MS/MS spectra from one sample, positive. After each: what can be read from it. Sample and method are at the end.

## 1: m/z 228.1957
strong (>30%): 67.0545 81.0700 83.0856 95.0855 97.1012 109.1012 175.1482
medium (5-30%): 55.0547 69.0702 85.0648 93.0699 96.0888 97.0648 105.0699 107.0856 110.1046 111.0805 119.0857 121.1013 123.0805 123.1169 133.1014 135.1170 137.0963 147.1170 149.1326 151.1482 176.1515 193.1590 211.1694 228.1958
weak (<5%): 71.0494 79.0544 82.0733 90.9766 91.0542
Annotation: Ion formula C13H26NO2+; adduct and structure open. Likely class: Fatty Acyls. Eluted at 6.9 min.
Peak assignments: 228.1958 = precursor | 211.1694 = C13H23O2+ (loss of NH3) | 193.1590 = C13H21O+ (loss of H2O + NH3) | 175.1482 = C13H19+ (loss of 2 H2O + NH3) | 151.1482 = C11H19+ (loss of C2H7NO2) | 149.1326 = C11H17+ (loss of C2H9NO2) | 147.1170 = C11H15+ (loss of C2H11NO2) | 135.1170 = C10H15+ (loss of C3H11NO2) | 133.1014 = C10H13+ (loss of C3H13NO2) | 123.1169 = C9H15+ (loss of C4H11NO2) | 123.0805 = C8H11O+ (loss of C5H15NO) | 121.1013 = C9H13+ (loss of C4H13NO2) | 119.0857 = C9H11+ (loss of C4H15NO2) | 111.0805 = C7H11O+ (loss of C6H15NO) | 109.1012 = C8H13+ (loss of C5H13NO2) | 107.0856 = C8H11+ (loss of C5H15NO2) | 105.0699 = C8H9+ (loss of C5H17NO2) | 97.1012 = C7H13+ (loss of C6H13NO2) | 97.0648 = C6H9O+ (loss of C7H17NO) | 95.0855 = C7H11+ (loss of C6H15NO2) | 93.0699 = C7H9+ (loss of C6H17NO2) | 91.0542 = C7H7+ (loss of C6H19NO2) | 85.0648 = C5H9O+ (loss of C8H17NO) | 83.0856 = C6H11+ (loss of C7H15NO2) | 81.0700 = C6H9+ (loss of C7H17NO2) | 79.0544 = C6H7+ (loss of C7H19NO2) | 71.0494 = C4H7O+ (loss of C9H19NO) | 69.0702 = C5H9+ (loss of C8H17NO2) | 67.0545 = C5H7+ (loss of C8H19NO2) | 55.0547 = C4H7+ (loss of C9H19NO2)

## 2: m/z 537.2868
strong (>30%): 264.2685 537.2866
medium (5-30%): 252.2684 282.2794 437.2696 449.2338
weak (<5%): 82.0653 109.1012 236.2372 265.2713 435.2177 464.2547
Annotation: Unknown. Eluted at 7.0 min.

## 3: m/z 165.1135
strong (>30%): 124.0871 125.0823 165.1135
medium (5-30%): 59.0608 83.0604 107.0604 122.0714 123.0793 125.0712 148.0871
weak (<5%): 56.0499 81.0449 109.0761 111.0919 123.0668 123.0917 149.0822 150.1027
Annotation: Ion formula C8H13N4+; adduct and structure open. Eluted at 7.0 min.
Peak assignments: 165.1135 = precursor | 148.0871 = C8H10N3+ (loss of NH3) | 125.0823 = C5H9N4+ (loss of C3H4) | 124.0871 = C6H10N3+ (loss of C2H3N) | 123.0917 = C7H11N2+ (loss of CH2N2) | 122.0714 = C6H8N3+ (loss of C2H5N) | 107.0604 = C6H7N2+ (loss of C2H6N2) | 83.0604 = C4H7N2+ (loss of C4H6N2) | 81.0449 = C4H5N2+ (loss of C4H8N2) | 59.0608 = C2H7N2+ (loss of C6H6N2)

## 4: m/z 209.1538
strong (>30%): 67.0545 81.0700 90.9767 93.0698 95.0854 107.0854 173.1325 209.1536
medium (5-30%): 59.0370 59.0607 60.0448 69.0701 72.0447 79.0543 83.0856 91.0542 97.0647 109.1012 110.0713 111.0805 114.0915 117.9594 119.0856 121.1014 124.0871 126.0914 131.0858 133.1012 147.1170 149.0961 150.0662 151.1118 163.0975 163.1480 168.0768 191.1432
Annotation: Ion formula C13H21O2+; adduct and structure open. Eluted at 7.1 min.
Peak assignments: 209.1536 = precursor | 191.1432 = C13H19O+ (loss of H2O) | 173.1325 = C13H17+ (loss of 2 H2O) | 163.1480 = C12H19+ (loss of CH2O2) | 151.1118 = C10H15O+ (loss of C3H6O) | 149.0961 = C10H13O+ (loss of C3H8O) | 147.1170 = C11H15+ (loss of C2H6O2) | 133.1012 = C10H13+ (loss of C3H8O2) | 131.0858 = C10H11+ (loss of C3H10O2) | 121.1014 = C9H13+ (loss of C4H8O2) | 119.0856 = C9H11+ (loss of C4H10O2) | 111.0805 = C7H11O+ (loss of C6H10O) | 109.1012 = C8H13+ (loss of C5H8O2) | 107.0854 = C8H11+ (loss of C5H10O2) | 97.0647 = C6H9O+ (loss of C7H12O) | 95.0854 = C7H11+ (loss of C6H10O2) | 93.0698 = C7H9+ (loss of C6H12O2) | 91.0542 = C7H7+ (loss of C6H14O2) | 83.0856 = C6H11+ (loss of C7H10O2) | 81.0700 = C6H9+ (loss of C7H12O2) | 79.0543 = C6H7+ (loss of C7H14O2) | 69.0701 = C5H9+ (loss of C8H12O2) | 67.0545 = C5H7+ (loss of C8H14O2)

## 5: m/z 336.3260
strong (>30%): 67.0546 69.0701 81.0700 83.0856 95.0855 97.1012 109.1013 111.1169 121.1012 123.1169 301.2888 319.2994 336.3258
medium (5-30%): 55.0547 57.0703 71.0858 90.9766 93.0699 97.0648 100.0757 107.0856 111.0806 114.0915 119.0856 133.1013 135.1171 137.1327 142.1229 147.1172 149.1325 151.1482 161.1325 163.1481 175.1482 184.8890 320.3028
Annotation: C22H42NO+; most likely C22H41NO as [M+H]+. No structure assigned. Eluted at 7.2 min.
Peak assignments: 336.3258 = precursor | 319.2994 = C22H39O+ (loss of NH3) | 301.2888 = C22H37+ (loss of H2O + NH3) | 175.1482 = C13H19+ (loss of C9H23NO) | 163.1481 = C12H19+ (loss of C10H23NO) | 161.1325 = C12H17+ (loss of C10H25NO) | 151.1482 = C11H19+ (loss of C11H23NO) | 149.1325 = C11H17+ (loss of C11H25NO) | 147.1172 = C11H15+ (loss of C11H27NO) | 142.1229 = C8H16NO+ (loss of C14H26) | 137.1327 = C10H17+ (loss of C12H25NO) | 135.1171 = C10H15+ | 133.1013 = C10H13+ | 123.1169 = C9H15+ | 121.1012 = C9H13+ | 119.0856 = C9H11+ | 114.0915 = C6H12NO+ | 111.1169 = C8H15+ | 111.0806 = C7H11O+ | 109.1013 = C8H13+ | 107.0856 = C8H11+ | 100.0757 = C5H10NO+ | 97.1012 = C7H13+ | 97.0648 = C6H9O+ | 95.0855 = C7H11+ | 93.0699 = C7H9+ | 83.0856 = C6H11+ | 81.0700 = C6H9+ | 71.0858 = C5H11+ | 69.0701 = C5H9+ | 67.0546 = C5H7+ | 57.0703 = C4H9+ | 55.0547 = C4H7+

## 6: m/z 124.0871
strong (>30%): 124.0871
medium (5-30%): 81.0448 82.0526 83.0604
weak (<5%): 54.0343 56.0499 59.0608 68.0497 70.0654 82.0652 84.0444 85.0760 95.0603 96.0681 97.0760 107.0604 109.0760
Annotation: Ion formula C6H10N3+; adduct and structure open. Eluted at 7.3 min.
Peak assignments: 124.0871 = precursor | 107.0604 = C6H7N2+ (loss of NH3) | 97.0760 = C5H9N2+ (loss of HCN) | 95.0603 = C5H7N2+ (loss of CH3N) | 85.0760 = C4H9N2+ (loss of C2HN) | 83.0604 = C4H7N2+ (loss of C2H3N) | 82.0652 = C5H8N+ (loss of CH2N2) | 81.0448 = C4H5N2+ (loss of C2H5N) | 70.0654 = C4H8N+ (loss of C2H2N2) | 68.0497 = C4H6N+ (loss of C2H4N2) | 59.0608 = C2H7N2+ (loss of C4H3N) | 56.0499 = C3H6N+ (loss of C3H4N2) | 54.0343 = C3H4N+ (loss of C3H6N2)

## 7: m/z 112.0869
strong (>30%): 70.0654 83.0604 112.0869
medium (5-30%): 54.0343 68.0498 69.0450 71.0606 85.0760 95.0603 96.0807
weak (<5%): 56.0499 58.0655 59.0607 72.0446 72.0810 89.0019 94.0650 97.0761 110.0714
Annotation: Ion formula C5H10N3+; adduct and structure open. Eluted at 7.3 min.
Peak assignments: 112.0869 = precursor | 95.0603 = C5H7N2+ (loss of NH3) | 85.0760 = C4H9N2+ (loss of HCN) | 83.0604 = C4H7N2+ (loss of CH3N) | 72.0810 = C4H10N+ (loss of CN2) | 71.0606 = C3H7N2+ (loss of C2H3N) | 70.0654 = C4H8N+ (loss of CH2N2) | 69.0450 = C3H5N2+ (loss of C2H5N) | 68.0498 = C4H6N+ (loss of CH4N2) | 59.0607 = C2H7N2+ (loss of C3H3N) | 58.0655 = C3H8N+ (loss of C2H2N2) | 56.0499 = C3H6N+ (loss of C2H4N2) | 54.0343 = C3H4N+ (loss of C2H6N2)

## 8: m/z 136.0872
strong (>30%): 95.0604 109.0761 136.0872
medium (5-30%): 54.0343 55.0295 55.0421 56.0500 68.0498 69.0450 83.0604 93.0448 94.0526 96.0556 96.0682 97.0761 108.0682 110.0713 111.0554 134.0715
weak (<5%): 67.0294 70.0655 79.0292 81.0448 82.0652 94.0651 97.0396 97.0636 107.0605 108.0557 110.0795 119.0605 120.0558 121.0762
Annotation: Ion formula C7H10N3+; adduct and structure open. Eluted at 7.3 min.
Peak assignments: 136.0872 = precursor | 120.0558 = C6H6N3+ (loss of CH4) | 119.0605 = C7H7N2+ (loss of NH3) | 110.0713 = C5H8N3+ (loss of C2H2) | 109.0761 = C6H9N2+ (loss of HCN) | 108.0682 = C6H8N2+• | 108.0557 = C5H6N3+ (loss of C2H4) | 97.0761 = C5H9N2+ (loss of C2HN) | 96.0556 = C4H6N3+ (loss of C3H4) | 95.0604 = C5H7N2+ (loss of C2H3N) | 94.0651 = C6H8N+ (loss of CH2N2) | 94.0526 = C5H6N2+• | 93.0448 = C5H5N2+ (loss of C2H5N) | 83.0604 = C4H7N2+ (loss of C3H3N) | 81.0448 = C4H5N2+ (loss of C3H5N) | 69.0450 = C3H5N2+ (loss of C4H5N) | 68.0498 = C4H6N+ (loss of C3H4N2) | 56.0500 = C3H6N+ (loss of C4H4N2) | 55.0295 = C2H3N2+ (loss of C5H7N) | 54.0343 = C3H4N+ (loss of C4H6N2)

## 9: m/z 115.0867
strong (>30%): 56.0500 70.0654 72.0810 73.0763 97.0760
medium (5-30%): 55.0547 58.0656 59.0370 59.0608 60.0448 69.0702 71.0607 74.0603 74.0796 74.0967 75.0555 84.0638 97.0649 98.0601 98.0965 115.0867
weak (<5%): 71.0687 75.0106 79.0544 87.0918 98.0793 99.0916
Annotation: C5H11N2O+; most likely C5H10N2O as [M+H]+. No structure assigned. Eluted at 7.3 min.
Peak assignments: 115.0867 = precursor | 98.0601 = C5H8NO+ (loss of NH3) | 97.0760 = C5H9N2+ (loss of H2O) | 75.0555 = C2H7N2O+ (loss of C3H4) | 74.0603 = C3H8NO+ (loss of C2H3N) | 73.0763 = C3H9N2+ (loss of C2H2O) | 72.0810 = C4H10N+ (loss of HNCO) | 71.0607 = C3H7N2+ (loss of C2H4O) | 70.0654 = C4H8N+ (loss of CH3NO) | 60.0448 = C2H6NO+ (loss of C3H5N) | 59.0608 = C2H7N2+ (loss of C3H4O) | 58.0656 = C3H8N+ (loss of C2H3NO) | 56.0500 = C3H6N+ (loss of C2H5NO) | 55.0547 = C4H7+ (loss of CH4N2O)

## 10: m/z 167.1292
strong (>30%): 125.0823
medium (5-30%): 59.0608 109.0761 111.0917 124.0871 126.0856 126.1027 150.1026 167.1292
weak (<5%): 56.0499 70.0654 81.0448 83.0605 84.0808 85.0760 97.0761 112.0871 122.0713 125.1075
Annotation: Ion formula C8H15N4+; adduct and structure open. Eluted at 7.3 min.
Peak assignments: 167.1292 = precursor | 150.1026 = C8H12N3+ (loss of NH3) | 126.1027 = C6H12N3+ (loss of C2H3N) | 125.0823 = C5H9N4+ (loss of C3H6) | 124.0871 = C6H10N3+ (loss of C2H5N) | 122.0713 = C6H8N3+ (loss of C2H7N) | 111.0917 = C6H11N2+ (loss of C2H4N2) | 109.0761 = C6H9N2+ (loss of C2H6N2) | 85.0760 = C4H9N2+ (loss of C4H6N2) | 59.0608 = C2H7N2+ (loss of C6H8N2)

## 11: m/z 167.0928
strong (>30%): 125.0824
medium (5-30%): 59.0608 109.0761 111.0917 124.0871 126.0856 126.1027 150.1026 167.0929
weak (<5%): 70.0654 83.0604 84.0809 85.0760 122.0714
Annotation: C7H11N4O+; most likely C7H10N4O as [M+H]+. No structure assigned. Likely class: Organonitrogen compounds. Eluted at 7.3 min.
Peak assignments: 167.0929 = precursor | 125.0824 = C5H9N4+ (loss of C2H2O) | 124.0871 = C6H10N3+ (loss of HNCO) | 122.0714 = C6H8N3+ (loss of CH3NO) | 111.0917 = C6H11N2+ (loss of CN2O) | 109.0761 = C6H9N2+ (loss of CH2N2O) | 85.0760 = C4H9N2+ (loss of C3H2N2O) | 83.0604 = C4H7N2+ (loss of C3H4N2O) | 59.0608 = C2H7N2+ (loss of C5H4N2O)
Ranked candidates for C7H10N4O [M+H]+: CC(=O)Nc1nc(C)nc(C)n1 (in silico): 0.06 | CC(=O)Nc1nnc(C)c(C)n1 (in silico): 0.05 | N-[6-(methylamino)pyrimidin-4-yl]acetamide, CNc1cc(NC(C)=O)ncn1: 0.04 | something else: 0.85

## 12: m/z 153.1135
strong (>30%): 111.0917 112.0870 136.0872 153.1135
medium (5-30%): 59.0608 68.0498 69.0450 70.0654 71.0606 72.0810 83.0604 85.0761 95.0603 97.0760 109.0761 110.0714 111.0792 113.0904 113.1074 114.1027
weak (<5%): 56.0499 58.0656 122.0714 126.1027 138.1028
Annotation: Ion formula C7H13N4+; adduct and structure open. Eluted at 7.3 min.
Peak assignments: 153.1135 = precursor | 136.0872 = C7H10N3+ (loss of NH3) | 114.1027 = C5H12N3+ (loss of C2HN) | 113.1074 = C6H13N2+ (loss of CN2) | 112.0870 = C5H10N3+ (loss of C2H3N) | 111.0917 = C6H11N2+ (loss of CH2N2) | 110.0714 = C5H8N3+ (loss of C2H5N) | 109.0761 = C6H9N2+ (loss of CH4N2) | 97.0760 = C5H9N2+ (loss of C2H4N2) | 95.0603 = C5H7N2+ (loss of C2H6N2) | 85.0761 = C4H9N2+ (loss of C3H4N2) | 83.0604 = C4H7N2+ (loss of C3H6N2) | 72.0810 = C4H10N+ (loss of C3H3N3) | 71.0606 = C3H7N2+ (loss of C4H6N2) | 70.0654 = C4H8N+ (loss of C3H5N3) | 69.0450 = C3H5N2+ (loss of C4H8N2) | 68.0498 = C4H6N+ (loss of C3H7N3) | 59.0608 = C2H7N2+ (loss of C5H6N2)

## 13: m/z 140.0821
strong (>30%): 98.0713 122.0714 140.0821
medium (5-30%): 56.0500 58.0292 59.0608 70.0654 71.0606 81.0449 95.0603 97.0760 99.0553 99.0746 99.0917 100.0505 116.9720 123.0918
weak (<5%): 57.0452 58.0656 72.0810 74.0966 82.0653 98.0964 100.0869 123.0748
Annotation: C6H10N3O+; most likely C6H9N3O as [M+H]+. No structure assigned. Eluted at 7.4 min.
Peak assignments: 140.0821 = precursor | 122.0714 = C6H8N3+ (loss of H2O) | 100.0505 = C3H6N3O+ (loss of C3H4) | 99.0553 = C4H7N2O+ (loss of C2H3N) | 98.0713 = C4H8N3+ (loss of C2H2O) | 97.0760 = C5H9N2+ (loss of HNCO) | 95.0603 = C5H7N2+ (loss of CH3NO) | 82.0653 = C5H8N+ (loss of CH2N2O) | 81.0449 = C4H5N2+ (loss of C2H5NO) | 71.0606 = C3H7N2+ (loss of C3H3NO) | 70.0654 = C4H8N+ (loss of C2H2N2O) | 59.0608 = C2H7N2+ (loss of C4H3NO) | 58.0656 = C3H8N+ (loss of C3H2N2O) | 58.0292 = C2H4NO+ (loss of C4H6N2) | 57.0452 = C2H5N2+ (loss of C4H5NO) | 56.0500 = C3H6N+ (loss of C3H4N2O)

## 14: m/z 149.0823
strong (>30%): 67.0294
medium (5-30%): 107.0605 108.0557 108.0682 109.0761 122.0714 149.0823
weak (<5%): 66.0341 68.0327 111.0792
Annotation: Ion formula C7H9N4+; adduct and structure open. Eluted at 7.4 min.
Peak assignments: 149.0823 = precursor | 122.0714 = C6H8N3+ (loss of HCN) | 109.0761 = C6H9N2+ (loss of CN2) | 108.0682 = C6H8N2+• | 108.0557 = C5H6N3+ (loss of C2H3N) | 107.0605 = C6H7N2+ (loss of CH2N2) | 67.0294 = C3H3N2+ (loss of C4H6N2) | 66.0341 = C4H4N+ (loss of C3H5N3)

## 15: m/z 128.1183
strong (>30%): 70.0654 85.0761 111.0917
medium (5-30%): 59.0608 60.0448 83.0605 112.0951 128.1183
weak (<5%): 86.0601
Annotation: Ion formula C6H14N3+; adduct and structure open. Eluted at 7.4 min.
Peak assignments: 128.1183 = precursor | 111.0917 = C6H11N2+ (loss of NH3) | 85.0761 = C4H9N2+ (loss of C2H5N) | 83.0605 = C4H7N2+ (loss of C2H7N) | 70.0654 = C4H8N+ (loss of C2H6N2) | 59.0608 = C2H7N2+ (loss of C4H7N)
Ranked candidates for C6H13N3 [M+H]+: 2-(2-methyl-4,5-dihydroimidazol-1-yl)ethanamine, CC1=NCCN1CCN: 0.10 | something else: 0.90

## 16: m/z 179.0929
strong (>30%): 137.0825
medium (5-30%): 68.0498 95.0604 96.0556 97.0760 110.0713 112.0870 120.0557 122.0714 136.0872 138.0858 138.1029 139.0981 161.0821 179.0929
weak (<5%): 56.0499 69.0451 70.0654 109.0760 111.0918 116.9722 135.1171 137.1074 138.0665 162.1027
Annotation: Ion formula C8H11N4O+; adduct and structure open. Eluted at 7.4 min.
Peak assignments: 179.0929 = precursor | 161.0821 = C8H9N4+ (loss of H2O) | 138.0665 = C6H8N3O+ (loss of C2H3N) | 137.0825 = C6H9N4+ (loss of C2H2O) | 136.0872 = C7H10N3+ (loss of HNCO) | 122.0714 = C6H8N3+ (loss of C2H3NO) | 120.0557 = C6H6N3+ (loss of C2H5NO) | 112.0870 = C5H10N3+ (loss of C3HNO) | 110.0713 = C5H8N3+ (loss of C3H3NO) | 97.0760 = C5H9N2+ (loss of C3H2N2O) | 96.0556 = C4H6N3+ (loss of C4H5NO) | 95.0604 = C5H7N2+ (loss of C3H4N2O) | 70.0654 = C4H8N+ (loss of C4H3N3O) | 68.0498 = C4H6N+ (loss of C4H5N3O)

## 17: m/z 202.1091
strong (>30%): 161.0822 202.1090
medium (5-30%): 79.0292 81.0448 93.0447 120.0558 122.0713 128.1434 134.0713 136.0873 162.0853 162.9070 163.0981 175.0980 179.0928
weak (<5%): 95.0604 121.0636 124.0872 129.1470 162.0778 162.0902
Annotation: Ion formula C10H12N5+; adduct and structure open. Eluted at 7.4 min.
Peak assignments: 202.1090 = precursor | 175.0980 = C9H11N4+ (loss of HCN) | 163.0981 = C8H11N4+ (loss of C2HN) | 161.0822 = C8H9N4+ (loss of C2H3N) | 136.0873 = C7H10N3+ (loss of C3H2N2) | 134.0713 = C7H8N3+ (loss of C3H4N2) | 122.0713 = C6H8N3+ (loss of C4H4N2) | 120.0558 = C6H6N3+ (loss of C4H6N2) | 93.0447 = C5H5N2+ (loss of C5H7N3) | 81.0448 = C4H5N2+ (loss of C6H7N3) | 79.0292 = C4H3N2+ (loss of C6H9N3)

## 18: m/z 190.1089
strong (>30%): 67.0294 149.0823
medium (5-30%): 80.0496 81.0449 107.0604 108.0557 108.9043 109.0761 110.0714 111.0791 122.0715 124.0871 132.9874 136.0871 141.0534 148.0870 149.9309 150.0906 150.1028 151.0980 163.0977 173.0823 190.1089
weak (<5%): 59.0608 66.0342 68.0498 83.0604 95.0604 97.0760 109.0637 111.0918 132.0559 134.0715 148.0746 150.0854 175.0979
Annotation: Ion formula C9H12N5+; adduct and structure open. Eluted at 7.4 min.
Peak assignments: 190.1089 = precursor | 173.0823 = C9H9N4+ (loss of NH3) | 163.0977 = C8H11N4+ (loss of HCN) | 151.0980 = C7H11N4+ (loss of C2HN) | 150.1028 = C8H12N3+ (loss of CN2) | 149.0823 = C7H9N4+ (loss of C2H3N) | 148.0870 = C8H10N3+ (loss of CH2N2) | 136.0871 = C7H10N3+ (loss of C2H2N2) | 134.0715 = C7H8N3+ (loss of C2H4N2) | 124.0871 = C6H10N3+ (loss of C3H2N2) | 122.0715 = C6H8N3+ (loss of C3H4N2) | 110.0714 = C5H8N3+ (loss of C4H4N2) | 109.0761 = C6H9N2+ (loss of C3H3N3) | 108.0557 = C5H6N3+ (loss of C4H6N2) | 107.0604 = C6H7N2+ (loss of C3H5N3) | 97.0760 = C5H9N2+ (loss of C4H3N3) | 95.0604 = C5H7N2+ (loss of C4H5N3) | 81.0449 = C4H5N2+ (loss of C5H7N3) | 80.0496 = C5H6N+ (loss of C4H6N4) | 67.0294 = C3H3N2+ (loss of C6H9N3) | 66.0342 = C4H4N+ (loss of C5H8N4)

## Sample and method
Sample origin: Homo sapiens
MS platform: Q Exactive
Study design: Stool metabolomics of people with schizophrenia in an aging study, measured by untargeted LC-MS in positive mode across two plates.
Material: stool
Clinical group: schizophrenia
Method: positive mode, Q Exactive
Dataset: Schizophrenia and aging study
